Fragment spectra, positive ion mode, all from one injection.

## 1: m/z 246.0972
[70.0660, 81] [C4H8N+];
[71.0693, 48];
[72.0816, 26] [C4H10N+];
[81.0343, 4];
[84.0452, 5] [C4H6NO+];
[84.0816, 4];
[97.0291, 5] [C5H5O2+];
[98.9849, 6];
[126.0556, 6] [C6H8NO2+];
[127.0162, 4];
[128.0712, 7] [C6H10NO2+];
[147.0770, 6];
[148.0610, 7] [C5H10NO4+ (loss of C5H6O2)];
[151.0186, 8];
[154.0866, 8] [C8H12NO2+ (loss of C2H4O4)];
[156.0661, 6] [C7H10NO3+ (loss of C3H6O3)];
[168.0660, 4] [C8H10NO3+ (loss of C2H6O3)];
[177.0342, 4];
[182.0819, 52] [C9H12NO3+ (loss of CH2O2 + H2O)];
[184.0610, 9] [C8H10NO4+ (loss of C2H6O2)];
[200.0923, 99] [C9H14NO4+ (loss of CH2O2)];
[202.0719, 4] [C8H12NO5+ (loss of C2H4O)];
[205.0293, 7];
[214.1077, 4];
[228.0873, 100] [C10H14NO5+ (loss of H2O)];
[228.1244, 11];
[229.0903, 4];
[246.0976, 36] [C10H16NO6+ precursor]
Call: Ion C10H16NO6+, likely [M+H]+ of C10H15NO6; structure open. Likely class: Carboxylic acids and derivatives. Estimated probability 0.95. tR 2.2 min.

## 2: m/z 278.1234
[97.0291, 5] [C5H5O2+];
[116.0712, 8] [C5H10NO2+];
[128.0712, 10] [C6H10NO2+];
[214.1079, 6] [C10H16NO4+ (loss of CH2O2 + H2O)];
[232.1189, 19] [C10H18NO5+ (loss of CH2O2)];
[242.1031, 46] [C11H16NO5+ (loss of 2 H2O)];
[260.1135, 100] [C11H18NO6+ (loss of H2O)];
[261.1169, 5];
[278.1248, 8] [C11H20NO7+ precursor]
Call: The ion is C11H20NO7+. Likely class: Carboxylic acids and derivatives. Estimated probability 1.00. tR 2.2 min.

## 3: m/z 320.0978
[70.0659, 27] [C4H8N+];
[85.0291, 33] [C4H5O2+];
[88.0401, 29] [C3H6NO2+];
[97.0290, 26] [C5H5O2+];
[102.0556, 26] [C4H8NO2+];
[125.0477, 25] [C6H7NO2+•];
[127.0395, 31] [C6H7O3+];
[128.0347, 22] [C5H6NO3+];
[128.0710, 27] [C6H10NO2+];
[134.0452, 53] [C4H8NO4+];
[140.0347, 30] [C6H6NO3+];
[146.0452, 47] [C5H8NO4+];
[146.0815, 33] [C6H12NO3+];
[158.0454, 100] [C6H8NO4+];
[173.0928, 39];
[176.0561, 24] [C6H10NO5+];
[178.0505, 39] [C9H8NO3+];
[196.0610, 32] [C9H10NO4+];
[212.0560, 42] [C9H10NO5+];
[224.0562, 26] [C10H10NO5+ (loss of C2H8O4)];
[242.0662, 68] [C10H12NO6+ (loss of C2H6O3)];
[260.0770, 98] [C10H14NO7+ (loss of C2H4O2)];
[274.1377, 26];
[278.0878, 24] [C10H16NO8+ (loss of C2H2O)];
[302.0872, 23];
[302.1252, 42];
[302.1612, 29];
[320.0986, 59] [C12H18NO9+ precursor]
Call: The ion is C12H18NO9+. Estimated probability 0.98. tR 2.3 min.

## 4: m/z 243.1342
[69.0343, 3];
[70.0659, 3];
[72.0815, 19] [C4H10N+];
[81.0342, 9] [C5H5O+];
[82.0375, 4];
[97.0290, 39] [C5H5O2+];
[112.0399, 9] [C5H6NO2+];
[112.0509, 25];
[126.0917, 4] [C7H12NO+];
[143.0581, 36];
[149.0271, 9];
[150.0916, 22] [C9H12NO+ (loss of C2H7NO3)];
[154.0865, 12] [C8H12NO2+ (loss of C3H7NO2)];
[168.1023, 7] [C9H14NO2+ (loss of C2H5NO2)];
[180.0659, 10] [C9H10NO3+ (loss of C2H9NO)];
[180.1022, 12] [C10H14NO2+ (loss of CH5NO2)];
[181.1062, 6];
[195.1131, 4];
[196.0972, 27] [C10H14NO3+ (loss of CH5NO)];
[198.1127, 100] [C10H16NO3+ (loss of CH3NO)];
[207.1133, 6] [C11H15N2O2+ (loss of 2 H2O)];
[216.1236, 4];
[225.1238, 11] [C11H17N2O3+ (loss of H2O)];
[243.1347, 7] [C11H19N2O4+ precursor]
Call: The ion is C11H19N2O4+. Estimated probability 0.96. tR 2.3 min.

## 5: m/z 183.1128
[69.0343, 6] [C4H5O+];
[72.9379, 2];
[83.0500, 2];
[97.9695, 3];
[111.0445, 2];
[113.9643, 7];
[123.0922, 11] [C7H11N2+ (loss of C2H4O2)];
[135.0921, 9] [C8H11N2+ (loss of CH4O2)];
[138.0554, 4] [C7H8NO2+ (loss of C2H7N)];
[139.0869, 2] [C7H11N2O+ (loss of C2H4O)];
[141.9591, 5];
[159.9696, 2];
[165.1028, 52] [C9H13N2O+ (loss of H2O)];
[183.1133, 100] [C9H15N2O2+ precursor]
Call: The ion is C9H15N2O2+. Estimated probability 0.99. tR 2.3 min.

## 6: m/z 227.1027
[70.0659, 3];
[81.0342, 4];
[84.0452, 6] [C4H6NO+];
[86.0608, 3];
[96.0451, 8] [C5H6NO+];
[97.0291, 8] [C5H5O2+];
[98.0324, 4];
[98.0607, 6] [C5H8NO+];
[130.0501, 4] [C5H8NO3+ (loss of C5H7NO)];
[131.0538, 3];
[137.0715, 6] [C7H9N2O+ (loss of C3H6O3)];
[149.0714, 12] [C8H9N2O+ (loss of C2H6O3)];
[154.0866, 4] [C8H12NO2+ (loss of C2H3NO2)];
[156.0657, 3];
[163.0870, 6] [C9H11N2O+ (loss of CH2O2 + H2O)];
[164.0709, 4] [C9H10NO2+ (loss of CH5NO2)];
[167.1184, 10];
[173.0715, 6] [C10H9N2O+ (loss of 3 H2O)];
[182.0816, 100] [C9H12NO3+ (loss of CH3NO)];
[191.0820, 23] [C10H11N2O2+ (loss of 2 H2O)];
[192.0658, 4];
[200.0924, 11] [C9H14NO4+ (loss of HCN)];
[209.0926, 23] [C10H13N2O3+ (loss of H2O)];
[210.0761, 10] [C10H12NO4+ (loss of NH3)];
[227.1031, 70] [C10H15N2O4+ precursor]
Call: The ion is C10H15N2O4+. Estimated probability 1.00. tR 2.3 min.

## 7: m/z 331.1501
[70.0660, 17] [C4H8N+];
[72.0817, 7] [C4H10N+];
[81.0343, 9] [C5H5O+];
[84.0816, 7] [C5H10N+];
[97.0291, 13] [C5H5O2+];
[99.0448, 5] [C5H7O2+];
[127.0395, 6] [C6H7O3+];
[128.0711, 12] [C6H10NO2+];
[150.0918, 47] [C9H12NO+];
[154.0867, 9] [C8H12NO2+];
[169.0609, 7] [C7H9N2O3+];
[174.0765, 5] [C7H12NO4+];
[180.1026, 13] [C10H14NO2+];
[182.1183, 19] [C10H16NO2+];
[184.0605, 13] [C8H10NO4+];
[187.0723, 6] [C7H11N2O4+];
[189.1002, 7];
[198.1128, 22] [C10H16NO3+];
[199.1092, 8] [C9H15N2O3+];
[226.0717, 8] [C10H12NO5+];
[232.0825, 11] [C9H14NO6+ (loss of C5H9NO)];
[241.1187, 7] [C11H17N2O4+ (loss of C3H6O3)];
[265.1194, 8] [C13H17N2O4+ (loss of CH6O3)];
[283.1294, 47] [C13H19N2O5+ (loss of CH4O2)];
[295.1313, 9] [C14H19N2O5+ (loss of 2 H2O)];
[313.1415, 34] [C14H21N2O6+ (loss of H2O)];
[314.1272, 7];
[331.1522, 100] [C14H23N2O7+ precursor]
Call: Best ion formula, uncertain: C14H23N2O7+. Another ion of the same compound would help confirm this. Estimated probability 0.87. tR 2.4 min.

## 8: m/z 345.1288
[69.0344, 11] [C4H5O+];
[70.0658, 19] [C4H8N+];
[81.0341, 19] [C5H5O+];
[84.0451, 13] [C4H6NO+];
[85.0292, 11] [C4H5O2+];
[97.0288, 15] [C5H5O2+];
[122.0606, 42] [C7H8NO+];
[130.0502, 12] [C5H8NO3+];
[150.0557, 11] [C8H8NO2+];
[152.0710, 10] [C8H10NO2+];
[154.0864, 24] [C8H12NO2+];
[170.0812, 19] [C8H12NO3+];
[184.0612, 17] [C8H10NO4+];
[203.0797, 11];
[213.1237, 11] [C10H17N2O3+];
[226.0729, 12] [C10H12NO5+];
[243.9910, 22];
[251.1040, 10] [C12H15N2O4+ (loss of C2H6O4)];
[279.1007, 11];
[281.0798, 12];
[297.1092, 60] [C13H17N2O6+ (loss of CH4O2)];
[299.0899, 10] [C12H15N2O7+ (loss of C2H6O)];
[299.1256, 15] [C13H19N2O6+ (loss of CH2O2)];
[309.1109, 20];
[327.1219, 49];
[327.1595, 11];
[328.1048, 16] [C14H18NO8+ (loss of NH3)];
[345.1301, 100] [C14H21N2O8+ precursor]
Call: The ion is C14H21N2O8+. Estimated probability 0.99. tR 2.3 min.

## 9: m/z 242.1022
[81.0342, 96] [C5H5O+];
[168.1024, 6] [C9H14NO2+ (loss of C2H2O3)];
[180.1023, 4];
[186.1131, 7] [C9H16NO3+ (loss of C2O2)];
[214.1080, 5] [C10H16NO4+ (loss of CO)];
[224.0664, 3];
[224.0928, 8] [C11H14NO4+ (loss of H2O)];
[242.1028, 100] [C11H16NO5+ precursor]
Call: The ion is C11H16NO5+. Estimated probability 1.00. tR 2.4 min.

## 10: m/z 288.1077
[69.0343, 5] [C4H5O+];
[70.0661, 7] [C4H8N+];
[81.0343, 8] [C5H5O+];
[83.0499, 4] [C5H7O+];
[85.0292, 14] [C4H5O2+];
[97.0292, 16] [C5H5O2+];
[99.0447, 8] [C5H7O2+];
[108.0450, 24] [C6H6NO+];
[109.0296, 3];
[117.0552, 7] [C5H9O3+];
[118.0870, 4];
[126.0556, 100] [C6H8NO2+];
[127.0397, 9] [C6H7O3+];
[128.0713, 8] [C6H10NO2+];
[130.0506, 4];
[144.0661, 13] [C6H10NO3+];
[145.0499, 5] [C6H9O4+];
[156.0656, 3];
[198.0769, 3];
[224.0916, 3];
[240.0875, 9] [C11H14NO5+ (loss of CH4O2)];
[242.1050, 6];
[252.0858, 6];
[270.0615, 4];
[270.0994, 11] [C12H16NO6+ (loss of H2O)];
[270.1360, 4];
[271.1316, 3];
[288.1103, 62] [C12H18NO7+ precursor]
Call: The ion is C12H18NO7+. Another ion of the same compound would help confirm this. Estimated probability 0.97. tR 2.2 min.

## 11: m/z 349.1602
[69.0342, 6] [C4H5O+];
[70.0659, 16] [C4H8N+];
[72.0817, 9] [C4H10N+];
[81.0343, 25] [C5H5O+];
[85.0292, 7] [C4H5O2+];
[97.0292, 8] [C5H5O2+];
[127.0395, 10] [C6H7O3+];
[130.0502, 6] [C5H8NO3+];
[130.0867, 9] [C6H12NO2+];
[150.0919, 6] [C9H12NO+];
[156.0659, 13] [C7H10NO3+];
[168.0656, 6] [C8H10NO3+];
[174.0770, 10] [C7H12NO4+];
[174.0962, 6];
[187.1082, 28] [C8H15N2O3+];
[199.1077, 7] [C9H15N2O3+];
[216.0878, 13] [C9H14NO5+];
[216.1232, 7] [C10H18NO4+];
[232.1198, 7] [C10H18NO5+];
[272.1133, 6] [C12H18NO6+ (loss of C2H7NO2)];
[283.0938, 8] [C12H15N2O6+ (loss of C2H10O2)];
[283.1306, 14] [C13H19N2O5+ (loss of CH6O3)];
[284.1130, 17];
[285.1100, 9] [C12H17N2O6+ (loss of C2H8O2)];
[302.1244, 6] [C13H20NO7+ (loss of CH5NO)];
[313.1408, 100] [C14H21N2O6+ (loss of 2 H2O)];
[331.1547, 19];
[332.1341, 15]
Call: The ion is C14H25N2O8+. Estimated probability 0.92. tR 2.3 min.

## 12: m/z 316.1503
[70.0659, 10] [C4H8N+];
[84.0815, 10] [C5H10N+];
[97.0293, 8] [C5H5O2+];
[102.0556, 10] [C4H8NO2+];
[105.0375, 8];
[114.0555, 4];
[126.0555, 3];
[129.1027, 5] [C6H13N2O+];
[130.0875, 4] [C6H12NO2+];
[141.1028, 8] [C7H13N2O+];
[142.0869, 9] [C7H12NO2+];
[154.0515, 5] [C7H8NO3+];
[173.0564, 6] [C6H9N2O4+];
[184.0610, 100] [C8H10NO4+];
[185.0645, 4];
[187.1078, 5] [C8H15N2O3+];
[200.0927, 3];
[205.1192, 4];
[252.1345, 10] [C12H18N3O3+ (loss of CH2O2 + H2O)];
[253.1559, 10];
[270.1039, 4];
[270.1453, 35] [C12H20N3O4+ (loss of CH2O2)];
[280.1231, 4];
[281.0782, 4];
[284.0779, 8];
[298.0919, 12];
[298.1323, 15];
[299.1274, 7]
Call: The ion is C13H22N3O6+. Estimated probability 0.99. tR 2.3 min.

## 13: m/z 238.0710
[81.0342, 10] [C5H5O+];
[84.0451, 8] [C4H6NO+];
[97.0291, 13] [C5H5O2+];
[109.0290, 59] [C6H5O2+];
[114.0556, 5] [C5H8NO2+];
[126.0553, 3];
[130.0502, 7] [C5H8NO3+];
[136.0621, 6];
[142.0504, 11] [C6H8NO3+ (loss of C5H4O2)];
[154.0503, 34] [C7H8NO3+ (loss of C4H4O2)];
[164.0711, 31] [C9H10NO2+ (loss of C2H2O3)];
[192.0659, 100] [C10H10NO3+ (loss of CH2O2)];
[210.0766, 10] [C10H12NO4+ (loss of CO)];
[238.0713, 97] [C11H12NO5+ precursor]
Call: The ion is C11H12NO5+. Likely class: Carboxylic acids and derivatives. Estimated probability 1.00. tR 2.4 min.

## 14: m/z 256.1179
[84.0452, 6] [C4H6NO+];
[97.0291, 100] [C5H5O2+];
[109.0290, 4];
[114.0556, 7] [C5H8NO2+];
[127.0395, 7] [C6H7O3+];
[130.0504, 14] [C5H8NO3+];
[142.0504, 18] [C6H8NO3+];
[180.0660, 4];
[192.0658, 7] [C10H10NO3+ (loss of C2H8O2)];
[226.0717, 6] [C10H12NO5+ (loss of C2H6)];
[238.0715, 12];
[256.1206, 3] [C12H18NO5+ precursor]
Call: The ion is C12H18NO5+. Estimated probability 0.98. tR 2.4 min.

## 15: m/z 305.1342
[61.0294, 3] [C2H5O2+];
[149.0712, 4] [C8H9N2O+];
[163.0872, 4] [C9H11N2O+];
[173.0715, 4] [C10H9N2O+];
[179.0819, 2] [C9H11N2O2+];
[187.0874, 3] [C11H11N2O+];
[189.0666, 2];
[191.0821, 24] [C10H11N2O2+];
[205.0981, 5] [C11H13N2O2+];
[207.0771, 2] [C10H11N2O3+ (loss of C2H10O4)];
[209.0926, 21] [C10H13N2O3+ (loss of C2H8O4)];
[215.0823, 8] [C12H11N2O2+ (loss of H10O5)];
[221.0928, 4] [C11H13N2O3+ (loss of CH8O4)];
[223.1092, 2];
[225.0881, 2];
[227.1034, 57] [C10H15N2O4+ (loss of C2H6O3)];
[233.0929, 23] [C12H13N2O3+ (loss of H8O4)];
[239.1038, 4] [C11H15N2O4+ (loss of CH6O3)];
[251.1031, 18] [C12H15N2O4+ (loss of 3 H2O)];
[257.1131, 2];
[269.1139, 26] [C12H17N2O5+ (loss of 2 H2O)];
[287.1246, 48] [C12H19N2O6+ (loss of H2O)];
[305.1356, 100] [C12H21N2O7+ precursor]
Call: The ion is C12H21N2O7+. Likely class: Diazines. Estimated probability 1.00. tR 2.4 min.

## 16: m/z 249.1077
[69.0344, 6] [C4H5O+];
[74.0609, 13] [C3H8NO+];
[85.0293, 6] [C4H5O2+];
[86.0608, 20] [C4H8NO+];
[88.0401, 13] [C3H6NO2+];
[97.0291, 16] [C5H5O2+];
[111.0560, 9] [C5H7N2O+];
[116.0713, 18] [C5H10NO2+];
[132.0660, 34] [C5H10NO3+];
[141.0662, 8] [C6H9N2O2+];
[144.0661, 100] [C6H10NO3+];
[148.0610, 6] [C5H10NO4+];
[162.0768, 15] [C6H12NO4+ (loss of C3H5NO2)];
[167.0821, 34] [C8H11N2O2+ (loss of CH6O4)];
[172.0606, 6] [C7H10NO4+ (loss of C2H7NO2)];
[185.0927, 82] [C8H13N2O3+ (loss of CH2O2 + H2O)];
[186.1135, 7];
[190.0715, 20] [C7H12NO5+ (loss of C2H5NO)];
[196.0981, 8];
[202.1078, 10];
[203.0750, 6];
[203.1026, 14];
[204.0882, 16] [C8H14NO5+ (loss of CH3NO)];
[204.1230, 15];
[208.0822, 11] [C7H14NO6+ (loss of C2H3N)];
[214.1079, 17];
[231.1067, 6];
[232.1187, 44]
Call: Ion C9H17N2O6+, likely [M+H]+ of C9H16N2O6; structure open. Likely class: Carboxylic acids and derivatives. Estimated probability 0.95. tR 2.3 min.

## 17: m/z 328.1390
[69.0342, 7] [C4H5O+];
[70.0660, 31] [C4H8N+];
[73.0290, 6] [C3H5O2+];
[81.0341, 10] [C5H5O+];
[84.0814, 7] [C5H10N+];
[85.0289, 9] [C4H5O2+];
[86.0608, 82] [C4H8NO+];
[96.0449, 8] [C5H6NO+];
[97.0291, 16] [C5H5O2+];
[110.0716, 13];
[115.0394, 9] [C5H7O3+];
[133.0499, 10] [C5H9O4+];
[152.0569, 16] [C4H10NO5+];
[156.0771, 8];
[164.0713, 26] [C9H10NO2+];
[166.0867, 35] [C9H12NO2+];
[177.0548, 9] [C10H9O3+];
[196.0723, 7];
[207.0656, 7] [C11H11O4+];
[212.0921, 7] [C10H14NO4+];
[225.0758, 7];
[238.0714, 7] [C11H12NO5+ (loss of C4H10O2)];
[282.1064, 7];
[292.1190, 18] [C15H18NO5+ (loss of 2 H2O)];
[310.0941, 23];
[310.1303, 52] [C15H20NO6+ (loss of H2O)];
[311.1283, 11];
[328.1425, 100] [C15H22NO7+ precursor]
Call: Best ion formula, uncertain: C15H22NO7+. Estimated probability 0.58. tR 2.3 min.

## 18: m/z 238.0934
[81.0342, 10] [C5H5O+];
[84.0451, 8] [C4H6NO+];
[97.0290, 12] [C5H5O2+];
[109.0289, 58] [C6H5O2+];
[114.0555, 5] [C5H8NO2+];
[130.0502, 6] [C5H8NO3+];
[136.0622, 6] [C5H6N5+];
[142.0503, 9] [C6H8NO3+ (loss of C3H4N4)];
[154.0502, 35] [C7H8NO3+ (loss of C2H4N4)];
[164.0710, 31];
[192.0658, 100] [C8H8N4O2+•];
[193.0694, 3];
[210.0765, 10];
[238.0943, 8] [C9H12N5O3+ precursor]
Call: Level 4: C9H11N5O3 | [M+H]+. tR 2.4 min.

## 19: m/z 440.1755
[70.0657, 5] [C4H8N+];
[72.0814, 6] [C4H10N+];
[81.0341, 4];
[85.0289, 9] [C4H5O2+];
[97.0289, 8] [C5H5O2+];
[116.0708, 13] [C5H10NO2+];
[118.0868, 15] [C5H12NO2+];
[127.0398, 5] [C6H7O3+];
[128.0712, 35] [C6H10NO2+];
[145.0498, 6] [C6H9O4+];
[162.1114, 3];
[222.1915, 4];
[226.1071, 3];
[232.1171, 8];
[242.0743, 4];
[242.1031, 98] [C11H16NO5+];
[257.0102, 4];
[260.0810, 3];
[260.1135, 100] [C11H18NO6+];
[278.1236, 5] [C11H20NO7+];
[296.0991, 3];
[376.1589, 4];
[394.1750, 14];
[404.1575, 30] [C17H26NO10+ (loss of 2 H2O)];
[422.1689, 54] [C17H28NO11+ (loss of H2O)]
Call: Ion C17H30NO12+, likely [M+H]+ of C17H29NO12; structure open. Estimated probability 0.98. tR 2.3 min.

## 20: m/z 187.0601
[53.0394, 10] [C4H5+];
[69.0343, 88] [C4H5O+];
[70.0660, 4];
[71.0499, 7] [C4H7O+];
[76.0401, 4];
[81.0343, 100] [C5H5O+];
[84.0452, 15];
[85.0292, 21] [C4H5O2+];
[97.0291, 13] [C5H5O2+ (loss of C3H6O3)];
[99.0447, 14] [C5H7O2+ (loss of C3H4O3)];
[109.0290, 68] [C6H5O2+ (loss of C2H6O3)];
[127.0395, 28] [C6H7O3+ (loss of C2H4O2)];
[141.0657, 3];
[142.0866, 4];
[169.0614, 8];
[187.0597, 44] [C8H11O5+ precursor]
Call: The ion is C8H11O5+. Estimated probability 1.00. tR 2.3 min.

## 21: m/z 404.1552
[57.0344, 4] [C3H5O+];
[73.0292, 5] [C3H5O2+];
[81.0344, 5] [C5H5O+];
[83.0501, 3];
[85.0291, 6] [C4H5O2+];
[93.0553, 10] [C3H9O3+];
[97.0291, 6] [C5H5O2+];
[111.0447, 33] [C6H7O2+];
[114.0556, 100] [C5H8NO2+];
[115.0394, 4];
[127.0396, 3];
[128.0710, 6] [C6H10NO2+];
[144.0661, 5] [C6H10NO3+];
[162.0918, 51] [C10H12NO+];
[180.1024, 28] [C10H14NO2+];
[224.0918, 7];
[236.0671, 3];
[242.0672, 3];
[242.1028, 25] [C11H16NO5+];
[258.0993, 3];
[272.0901, 6];
[276.1101, 4];
[368.1370, 5] [C17H22NO8+ (loss of 2 H2O)];
[386.1576, 10]
Call: Best ion formula, uncertain: C17H26NO10+. Estimated probability 0.52. tR 2.3 min.

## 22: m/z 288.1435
[85.0292, 13] [C4H5O2+];
[97.0292, 4];
[108.0451, 29] [C6H6NO+];
[126.0555, 100] [C6H8NO2+];
[127.0396, 4] [C6H7O3+];
[145.0500, 4] [C6H9O4+];
[288.1450, 5] [C13H22NO6+ precursor]
Call: The ion is C13H22NO6+. Estimated probability 0.95. tR 2.4 min.

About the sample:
Source given for the study: cereal vinegar sediment (food)
Acquired on: Q Exactive HF-X
Method: positive mode, HSS T3, Q Exactive HF-X
Extract: 80% methanol
Material: cereal vinegar sediment
Title: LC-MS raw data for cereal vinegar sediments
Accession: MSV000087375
